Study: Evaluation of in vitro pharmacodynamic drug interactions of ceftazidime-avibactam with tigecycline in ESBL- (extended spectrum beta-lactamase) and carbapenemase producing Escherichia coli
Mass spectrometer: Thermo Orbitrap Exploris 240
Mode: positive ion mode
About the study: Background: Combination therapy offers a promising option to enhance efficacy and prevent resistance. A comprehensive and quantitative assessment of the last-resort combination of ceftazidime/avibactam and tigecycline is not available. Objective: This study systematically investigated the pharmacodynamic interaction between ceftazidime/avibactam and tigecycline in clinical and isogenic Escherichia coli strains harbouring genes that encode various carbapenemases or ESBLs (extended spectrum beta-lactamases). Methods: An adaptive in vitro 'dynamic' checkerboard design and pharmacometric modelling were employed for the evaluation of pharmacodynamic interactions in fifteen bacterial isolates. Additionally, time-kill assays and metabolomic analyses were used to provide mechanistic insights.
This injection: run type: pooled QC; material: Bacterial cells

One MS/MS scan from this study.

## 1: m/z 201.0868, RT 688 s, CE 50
{58.977, 26}; {72.081, 26} [C4H10N+ (loss of C4H3NO4)]; {84.044, 100} [C4H6NO+ (loss of C4H7NO3)]; {86.096, 37} [C5H12N+ (loss of C3HNO4)]; {103.097, 21}; {130.049, 25} [C5H8NO3+ (loss of C3H5NO)]
Annotation: Ion formula C8H13N2O4+; adduct and structure open. Class: Carboxylic acids and derivatives. (p = 1.00).
Structure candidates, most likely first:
  Alanine glutamate, CC(N)C(=O)NC(CCC(=O)O)C(=O)O as [M+H-H2O]+ (23%)
  2-amino-5-oxo-5-(prop-2-enoylamino)pentanoic acid, C=CC(=O)NC(=O)CCC(N)C(=O)O as [M+H]+ (12%)
  CC(N)C(=O)N1C(=O)CCC1C(=O)O as [M+H]+ (5%)
  5-amino-5-oxo-2-(prop-2-enoylamino)pentanoic acid, C=CC(=O)NC(CCC(N)=O)C(=O)O as [M+H]+ (3%)
  something else (57%)
